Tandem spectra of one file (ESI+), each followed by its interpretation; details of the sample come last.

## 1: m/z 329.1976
strong (>30%): 209.1908 [C14H25O+] 255.1964 [C15H27O3+ loss of C2H2O3] 237.1854 [C15H25O2+ loss of C2H4O4]
medium (5-30%): 265.1803 [C16H25O3+ loss of CH2O2 + H2O] 256.1992 210.1936 191.1795 [C14H23+] 247.1694 [C16H23O2+ loss of CH6O4] 283.1896 [C16H27O4+ loss of CH2O2] 293.1743 [C17H25O4+ loss of 2 H2O] 219.1747 [C15H23O+] 97.1019 135.1182 121.1017 [C9H13+] 95.0855 [C7H11+] 238.1891 109.1013 [C8H13+] 111.1171 [C8H15+]
Annotation?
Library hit: 2-[(1S)-1-carboxyundecyl]-5-oxotetrahydrofuran-2-carboxylic acid; C17H28O6; [M+H]+; CCCCCCCCCCC(C(=O)O)C1(C(=O)O)CCC(=O)O1. Chain, branch and double-bond positions are not determined. Class: Carboxylic acids and derivatives. Observed at 9.4 min.

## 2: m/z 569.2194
strong (>30%): 285.1130 [C17H17O4+] 229.0505 [C13H9O4+]
medium (5-30%): 286.1157 230.0534
weak (<5%): 287.1185
Which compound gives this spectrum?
Ion formula C34H33O8+; adduct and structure open. Observed at 10.6 min.

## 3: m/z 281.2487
strong (>30%): 95.0848 [C7H11+] 245.2265 [C18H29+ loss of 2 H2O] 281.2478 [precursor] 263.2389 [C18H31O+ loss of H2O] 279.2300 109.1005 [C8H13+] 97.1025 147.1179 [C11H15+] 123.1172 [C9H15+] 135.1180 [C10H15+] 155.1452 161.1353 81.0708 [C6H9+] 105.0704 [C8H9+] 149.1309 121.1024 [C9H13+] 151.1114 [C10H15O+] 149.0214
Identity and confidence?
Ion formula C18H33O2+; adduct and structure open. Class: Fatty Acyls. Observed at 9.9 min.

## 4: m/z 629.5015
strong (>30%): 279.2324 [C18H31O2+] 297.2430 [C18H33O3+]
medium (5-30%): 141.1275 [C9H17O+] 280.2360 251.2381 [C17H31O+] 261.2212 [C18H29O+] 155.1438 [C10H19O+] 611.4885 [C36H67O7+ loss of H2O] 233.2265 [C17H29+] 141.0903 [C8H13O2+] 183.1392 [C11H19O2+] 95.0857 [C7H11+] 298.2462 157.0871 [C8H13O3+] 123.1185 155.1061 [C9H15O2+] 181.1598 [C12H21O+] 121.1014 [C9H13+]
Annotation?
Ion formula C36H69O8+; adduct and structure open. Observed at 10.3 min.

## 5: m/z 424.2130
strong (>30%): 424.2111 [precursor] 352.1544 [C21H22NO4+ loss of C4H8O]
medium (5-30%): 406.2003 [C25H28NO4+ loss of H2O] 353.1562
weak (<5%): 368.1478 [C21H22NO5+ loss of C4H8] 364.1551 [C22H22NO4+ loss of C3H8O] 370.1274 366.1677 421.2172 407.2039 338.1387 [C20H20NO4+ loss of C5H10O] 322.1411 354.1601 422.2137 284.0883 199.0168 365.1515 408.1857
Annotation?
Ion formula C25H30NO5+; adduct and structure open. Class: Quinolines and derivatives. Observed at 9.1 min.

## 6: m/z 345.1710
strong (>30%): 345.1696 [precursor]
medium (5-30%): 289.1072 [C16H17O5+ loss of C4H8] 303.1224 [C17H19O5+ loss of C3H6] 217.0500 [C12H9O4+] 231.0657 [C13H11O4+] 215.0704 [C13H11O3+]
weak (<5%): 229.0865 [C14H13O3+] 257.0807 [C15H13O4+ loss of C5H12O] 304.1252 271.0962 [C16H15O4+ loss of C4H10O] 290.1102 330.0712 218.0513 235.0597 [C12H11O5+] 243.1002 271.1297 258.0854 305.1279
Which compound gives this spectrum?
C20H25O5+; most likely C20H24O5 as [M+H]+. No structure assigned. Class: Coumarins and derivatives. Observed at 9.1 min.

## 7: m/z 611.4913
strong (>30%): 279.2316 [C18H31O2+] 611.4869 [precursor] 261.2222 [C18H29O+]
medium (5-30%): 233.2248 141.1273 [C9H17O+] 297.2422 [C18H33O3+] 95.0869 280.2372 243.2103 [C18H27+] 251.2384 [C17H31O+] 155.1439 [C10H19O+] 183.1395 [C11H19O2+] 157.0874 135.1171 [C10H15+] 137.1314 125.0937 292.1972 149.1307
Annotation?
Ion formula C36H67O7+; adduct and structure open. Another ion of the same compound would help confirm this. Observed at 10.4 min.

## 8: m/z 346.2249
strong (>30%): 255.1960 [C15H27O3+ loss of C2H5NO3] 283.1898 [C16H27O4+ loss of CH5NO2] 237.1848 [C15H25O2+] 209.1904 [C14H25O+] 265.1791 [C16H25O3+ loss of CH7NO3]
medium (5-30%): 311.1854 [C17H27O5+ loss of H2O + NH3] 256.1987 247.1689 [C16H23O2+ loss of CH9NO4] 293.1763 [C17H25O4+ loss of 2 H2O + NH3] 284.1935 238.1884 312.1861 329.1958 219.1750 346.2216 [precursor] 99.0811 210.1937 275.1629
What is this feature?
[M+NH4]+ of C17H28O6. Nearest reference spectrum 2-[(1S)-1-carboxyundecyl]-5-oxotetrahydrofuran-2-carboxylic acid, CCCCCCCCCCC(C(=O)O)C1(C(=O)O)CCC(=O)O1; the fit is partial, so an isomer is as likely. The spectrum does not place double bonds or branches. Belongs to Organic acids and derivatives > Carboxylic acids and derivatives. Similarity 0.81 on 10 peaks. Observed at 9.4 min.

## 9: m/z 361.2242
strong (>30%): 265.1793 [C16H25O3+ loss of C2H8O4] 297.2054 [C17H29O4+ loss of CH2O2 + H2O] 115.0393 [C5H7O3+] 255.1962 [C15H27O3+] 105.0698 [C8H9+]
medium (5-30%): 209.1897 [C14H25O+] 117.0692 237.1852 [C15H25O2+] 266.1826 79.0220 133.0659 298.2097 293.1764 [C17H25O4+ loss of CH8O3] 300.2245 283.1887 256.2010 118.0586 247.1700 [C16H23O2+]
What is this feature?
Level 3: C18H32O7 | [M+H]+ | CCCCCCCCCCC(C(=O)O)C(O)(CCC(=O)OC)C(=O)O or isomer Chain, branch and double-bond positions are not determined. Compound class: Carboxylic acids and derivatives. Observed at 9.7 min.

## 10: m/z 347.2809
strong (>30%): 311.2579 [C19H35O3+ loss of 2 H2O] 279.2318 [C18H31O2+ loss of CH8O3] 95.0858 [C7H11+] 155.1435 [C10H19O+] 261.2226 [C18H29O+ loss of CH10O4] 157.1595 [C10H21O+] 251.2371 [C17H31O+ loss of C2H8O4]
medium (5-30%): 141.0909 [C8H13O2+] 83.0856 [C6H11+] 81.0706 [C6H9+] 280.2359 312.2598 121.1010 [C9H13+] 135.1172 [C10H15+] 297.2417 [C18H33O3+ loss of CH6O2] 183.1733 141.1281 [C9H17O+] 137.1331 [C10H17+]
Best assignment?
C19H39O5+; most likely C19H38O5 as [M+H]+. No structure assigned. Class: Fatty Acyls. Observed at 9.9 min.

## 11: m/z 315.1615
strong (>30%): 315.1601 [precursor] 241.0865 [C15H13O3+ loss of C4H10O] 297.1490 255.1024 [C16H15O3+ loss of C3H8O]
medium (5-30%): 259.0968 [C15H15O4+ loss of C4H8] 273.1129 [C16H17O4+ loss of C3H6] 298.1521 242.0897 223.0760 256.1056
weak (<5%): 243.0969 226.0625 274.1154 260.1013 213.0924 [C14H13O2+] 237.0905 [C16H13O2+ loss of C3H10O2] 299.1545 224.0789
What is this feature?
Level 3: C19H22O4 | [M+H]+ | 6-(1,1-dimethylallyl)-2-(1-hydroxy-1-methylethyl)-2,3-dihydro-7h-furo[3,2-g]chromen-7-one or isomer | C=CC(C)(C)c1cc2cc3c(cc2oc1=O)OC(C(C)(C)O)C3. Class: Phenylpropanoids and polyketides > Coumarins and derivatives. Observed at 9.3 min.

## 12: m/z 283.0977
strong (>30%): 229.0501 [C13H9O4+ loss of C4H6] 283.0951 [precursor]
medium (5-30%): 230.0563 149.0231 [C8H5O3+] 95.0855 268.0770 109.1074 177.1638 275.0274
weak (<5%): 103.0747 135.1127 265.2568 101.0613 209.0773 83.0848 201.0548 225.0902 113.0606
Annotation?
Ion formula C17H15O4+; adduct and structure open. Class: Coumarins and derivatives. Observed at 10.5 min.

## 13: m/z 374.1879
strong (>30%): 198.1280 [C14H16N+] 306.1241 [C18H16N3O2+ loss of C5H8] 318.1231 [C19H16N3O2+ loss of C4H8] 130.0651 [C9H8N+] 255.1949 374.1870 [precursor] 209.0814
medium (5-30%): 307.1257 147.0550 [C8H7N2O+] 209.1904 237.1848 256.1993 132.0812 [C9H10N+] 120.0443 [C7H6NO+] 319.1274 199.1293 283.1880 170.0598 [C11H8NO+]
Best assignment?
C23H24N3O2+; most likely C23H23N3O2 as [M+H]+. No structure assigned. Observed at 9.5 min.
Possible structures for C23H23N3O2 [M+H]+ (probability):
Takakiamide, CC(C)=CCn1cc(CC2NC(=O)c3ccccc3NC2=O)c2ccccc21 0.36
Aszonalenin, C=CC(C)(C)C12CC3C(=O)Nc4ccccc4C(=O)N3C1Nc1ccccc12 0.09
CC(C)=CCc1cccc2c(CC3NC(=O)c4ccccc4NC3=O)c[nH]c12 0.03
none of these 0.52

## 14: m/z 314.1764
strong (>30%): 314.1751 [precursor] 131.0501 [C9H7O+] 161.0600 [C10H9O2+]
medium (5-30%): 112.0755 [C6H10NO+] 86.0967 [C5H12N+] 135.0446 [C8H7O2+] 201.0937
weak (<5%): 162.0643 265.1800 229.0892 138.0919 [C8H12NO+] 103.0551 [C8H7+] 149.0602 [C9H9O2+] 153.1161 154.9427 187.0781 259.0976 192.1376 [C12H18NO+]
Identity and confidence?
Ion formula C19H24NO3+; adduct and structure open. Class: Benzodioxoles. Observed at 9.8 min.

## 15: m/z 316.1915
strong (>30%): 316.1908 [precursor] 131.0492 [C9H7O+] 161.0600 [C10H9O2+] 135.0443 [C8H7O2+]
medium (5-30%): 231.1016 [C14H15O3+ loss of C5H11N] 201.0916 [C13H13O2+] 86.0967 [C5H12N+] 203.1060 [C13H15O2+] 162.0632 213.0909 [C14H13O2+] 194.1549 [C12H20NO+] 149.0589 187.0768 [C12H11O2+] 103.0552 [C8H7+]
weak (<5%): 112.0757 [C6H10NO+] 132.0540 81.0707 [C6H9+] 173.0977
Annotation?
C19H26NO3+; most likely C19H25NO3 as [M+H]+. No structure assigned. Class: Benzodioxoles. Observed at 10.0 min.
Possible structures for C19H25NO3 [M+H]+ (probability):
CC(C)CCNC(=O)C=CCCC=Cc1ccc2c(c1)OCO2 (in silico) 0.09
piperettine, O=C(CCCCC=Cc1ccc2c(c1)OCO2)N1CCCCC1 0.05
CCC(C)CNC(=O)C=CCCC=Cc1ccc2c(c1)OCO2 (in silico) 0.04
none of these 0.82

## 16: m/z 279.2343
strong (>30%): 279.2323 [precursor]
medium (5-30%): 95.0857 [C7H11+] 261.2211 [C18H29O+ loss of H2O] 141.1281 [C9H17O+] 109.1008 [C8H13+] 81.0705 [C6H9+] 123.1172 [C9H15+] 243.2101 [C18H27+ loss of 2 H2O] 209.1541 [C13H21O2+ loss of C5H10] 137.1322 [C10H17+] 121.1015 [C9H13+] 135.1180 [C10H15+] 149.1330 [C11H17+] 151.1493 [C11H19+] 233.2268 [C17H29+ loss of CH2O2] 173.1324 195.1397 161.1332 [C12H17+]
Identity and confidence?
Ion formula C18H31O2+; adduct and structure open. Observed at 10.3 min.

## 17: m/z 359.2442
strong (>30%): 141.1273 [C9H17O+] 359.2421 [precursor] 279.2323 [C18H31O2+ loss of CH4O4] 95.0863 [C7H11+] 341.2325 [C19H33O5+ loss of H2O] 109.1014 [C8H13+] 81.0706 [C6H9+] 261.2228 [C18H29O+ loss of CH6O5] 123.1164 [C9H15+]
medium (5-30%): 121.1014 [C9H13+] 251.2378 [C17H31O+] 233.2272 [C17H29+] 155.1089 111.0828 163.0766 [C10H11O2+] 135.1160 113.0973 [C7H13O+] 83.0853 [C6H11+]
Which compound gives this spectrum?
Ion formula C19H35O6+; adduct and structure open. Observed at 10.2 min.

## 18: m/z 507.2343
strong (>30%): 178.0501 [C9H8NO3+] 127.0756 [C7H11O2+] 136.0398 [C7H6NO2+] 261.0875 [C13H13N2O4+] 164.0343 [C8H6NO3+] 219.0766 [C11H11N2O3+]
medium (5-30%): 247.0709 [C12H11N2O4+] 229.1437 [C12H21O4+] 241.1419 279.0974 [C13H15N2O5+] 179.0540 262.0883 128.0786 160.0390 [C9H6NO2+] 243.0761 220.0780 137.0419 265.0827 [C12H13N2O5+]
Annotation?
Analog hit: 2-ethyl-4-[(Z)-2-[(3-formamido-2-hydroxybenzoyl)amino]but-2-enoyl]oxy-3-(2-methylbutanoyloxy)pentanoic acid | CCC(=NC(=O)c1cccc(NC=O)c1O)C(=O)OC(C)C(OC(=O)C(C)CC)C(CC)C(=O)O | [M+H]+ | delta +14.0157 | +CH2. Ion C25H35N2O9+, neutral C25H34N2O9. Most simply one more CH2 (methylated form or homolog), position undetermined. Treat the relationship as a lead only. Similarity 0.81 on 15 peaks. Observed at 8.9 min.

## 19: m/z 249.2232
strong (>30%): 249.2219 [precursor] 231.2110 [C17H27+ loss of H2O]
medium (5-30%): 135.1169 [C10H15+] 149.1330 [C11H17+] 95.0858 [C7H11+] 161.1327 [C12H17+ loss of C5H12O] 109.1015 [C8H13+] 205.1951 [C15H25+ loss of C2H4O] 224.0889 232.2142 121.1016 [C9H13+] 133.1008 [C10H13+] 81.0695 [C6H9+] 175.1494 [C13H19+ loss of C4H10O] 147.1176 [C11H15+] 107.0852 [C8H11+] 119.0844 123.1174 [C9H15+]
Annotation?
Ion formula C17H29O+; adduct and structure open. Observed at 10.2 min.

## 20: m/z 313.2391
strong (>30%): 147.1167 [C11H15+] 165.1271 [C11H17O+] 277.2164 [C18H29O2+ loss of 2 H2O] 99.0819
medium (5-30%): 95.0851 [C7H11+] 123.1183 259.2053 [C18H27O+ loss of 3 H2O] 151.1129 [C10H15O+] 279.2312 292.2618 149.0635 148.1197 135.0438 [C8H7O2+] 183.1369 163.1105 157.0878 121.1022 [C9H13+] 233.2261 [C17H29+ loss of CH4O4]
Identity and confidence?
Ion formula C18H33O4+; adduct and structure open. Observed at 10.4 min.

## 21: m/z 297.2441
strong (>30%): 279.2325 [C18H31O2+ loss of H2O] 261.2223 [C18H29O+ loss of 2 H2O] 95.0861 [C7H11+]
medium (5-30%): 81.0704 [C6H9+] 280.2350 109.1010 [C8H13+] 141.1275 [C9H17O+] 135.1171 [C10H15+] 243.2109 [C18H27+ loss of 3 H2O] 123.1172 [C9H15+] 121.1022 [C9H13+] 149.1335 [C11H17+] 137.1328 [C10H17+] 83.0860 [C6H11+] 107.0859 [C8H11+] 233.2273 [C17H29+ loss of CH2O2 + H2O] 195.1389 [C12H19O2+] 93.0705 [C7H9+]
What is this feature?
Ion formula C18H33O3+; adduct and structure open. Observed at 10.3 min.

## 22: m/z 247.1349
strong (>30%): 247.1332 [precursor] 185.1324 [C14H17+ loss of CH2O3] 229.1231 [C15H17O2+ loss of H2O]
medium (5-30%): 143.0857 [C11H11+] 186.1364 201.1280 [C14H17O+ loss of CH2O2] 159.1168 [C12H15+ loss of C3H4O3] 177.0577 211.1108 [C15H15O+ loss of 2 H2O] 187.0757 [C12H11O2+ loss of C3H8O] 81.0708 [C6H9+] 217.1240 [C14H17O2+ loss of CH2O] 230.1272 175.0751 [C11H11O2+ loss of C4H8O] 161.0581 191.0646 157.1032
weak (<5%): 187.1125 [C13H15O+ loss of C2H4O2]
Annotation?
Ion formula C15H19O3+; adduct and structure open. Observed at 9.5 min.

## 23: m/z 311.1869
strong (>30%): 265.1804 [C16H25O3+ loss of CH2O2] 209.1905 [C14H25O+] 247.1696 [C16H23O2+ loss of CH2O2 + H2O] 293.1745 [C17H25O4+ loss of H2O]
medium (5-30%): 255.1951 [C15H27O3+ loss of C2O2] 237.1846 [C15H25O2+ loss of C2H2O3] 266.1835 275.1640 [C17H23O3+ loss of 2 H2O] 229.1591 [C16H21O+ loss of CH6O4] 191.1795 [C14H23+] 95.0857 [C7H11+] 241.0872 201.1639 [C15H21+] 219.1745 [C15H23O+ loss of C2H4O4] 161.1325 [C12H17+] 109.1012 [C8H13+] 121.1021 [C9H13+] 177.0902 [C11H13O2+]
What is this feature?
Ion formula C17H27O5+; adduct and structure open. Observed at 9.4 min.

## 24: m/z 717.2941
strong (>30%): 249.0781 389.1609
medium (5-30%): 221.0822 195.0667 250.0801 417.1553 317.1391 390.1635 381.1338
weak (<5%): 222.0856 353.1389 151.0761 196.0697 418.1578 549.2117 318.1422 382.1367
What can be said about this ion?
Unknown. Observed at 10.1 min.

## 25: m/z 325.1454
strong (>30%): 307.1337 [C20H19O3+ loss of H2O] 279.1392 [C19H19O2+ loss of CH2O2] 281.1537 [C19H21O2+ loss of CO2] 325.1432 [precursor] 297.1487 [C19H21O3+ loss of CO] 308.1362 265.0839
medium (5-30%): 237.0905 [C16H13O2+ loss of C4H8O2] 280.1429 253.1584 [C18H21O+ loss of C2O3] 209.0957 [C15H13O+] 282.1559 251.1426 [C18H19O+ loss of C2H2O3] 223.0744 [C15H11O2+] 236.0820 195.0798 [C14H11O+] 298.1501 223.1488 [C17H19+]
Which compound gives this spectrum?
Ion formula C20H21O4+; adduct and structure open. Observed at 10.3 min.

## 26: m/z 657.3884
strong (>30%): 255.1961 [C15H27O3+] 283.1911 [C16H27O4+] 237.1854 [C15H25O2+] 311.1855 [C17H27O5+] 209.1908 [C14H25O+] 265.1801 [C16H25O3+]
medium (5-30%): 293.1746 [C17H25O4+] 247.1693 [C16H23O2+] 256.1992 284.1940 329.1946 [C17H29O6+] 238.1889 312.1885 275.1644 [C17H23O3+] 210.1935 219.1745 [C15H23O+] 266.1833
weak (<5%): 201.1633 [C15H21+]
Best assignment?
Ion formula C34H57O12+; adduct and structure open. Observed at 9.4 min.

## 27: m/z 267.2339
strong (>30%): 231.2109 [C17H27+ loss of 2 H2O] 267.2324 [precursor] 249.2214 [C17H29O+ loss of H2O] 135.1183 149.1337 [C11H17+] 95.0855 [C7H11+] 109.1018 [C8H13+] 121.1008 [C9H13+] 81.0705 [C6H9+]
medium (5-30%): 147.1163 107.0858 [C8H11+] 161.1327 133.1011 [C10H13+] 93.0703 [C7H9+] 205.1961 [C15H25+ loss of C2H6O2] 175.1480 232.2152 87.0441 [C4H7O2+]
Which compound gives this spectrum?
Ion formula C17H31O2+; adduct and structure open. Observed at 10.2 min.

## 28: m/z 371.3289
strong (>30%): 268.2632 [C17H34NO+]
medium (5-30%): 291.1940 269.2670 369.1872 292.1996
weak (<5%): 255.1970 [C15H27O3+] 268.3056 371.3261 [precursor] 341.0757 368.1527 305.1540 232.9527 79.0566 269.0746
Identity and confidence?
Ion formula C21H43N2O3+; adduct and structure open. Observed at 9.6 min.

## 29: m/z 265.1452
strong (>30%): 265.1432 [precursor] 247.1327 [C15H19O3+ loss of H2O] 229.1229 [C15H17O2+ loss of 2 H2O] 217.1229 [C14H17O2+ loss of CH4O2]
medium (5-30%): 235.1327 [C14H19O3+ loss of CH2O] 201.1281 [C14H17O+ loss of CH2O2 + H2O] 163.1118 [C11H15O+] 218.1269 137.0968 [C9H13O+] 189.1272 [C13H17O+ loss of C2H4O3] 248.1369 230.1272 173.1320 [C13H17+ loss of C2H4O4] 185.1327 [C14H17+ loss of CH4O4] 219.1405 165.0559 [C9H9O3+] 147.0809 [C10H11O+] 163.0771
Which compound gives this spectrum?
Ion formula C15H21O4+; adduct and structure open. Observed at 9.5 min.

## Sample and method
Mass spectrometer: Maxis II HD Bruker q-TOF
Study design: A spectral library dataset of NIH natural products plate 15 acquired with different MS/MS precursor filtering (isolation) windows from 0.5 to 10 Da. The design tests how window width affects acquisition; blanks are included.
Preparation in this study: Natural product library plate 15 injected at 5 or 10 uL; Bruker Maxis II HD q-TOF, data-dependent MS/MS with varied filtering windows.
Sample: method: filtering window 8 Da; material: NIH natural products library plate 15
Title: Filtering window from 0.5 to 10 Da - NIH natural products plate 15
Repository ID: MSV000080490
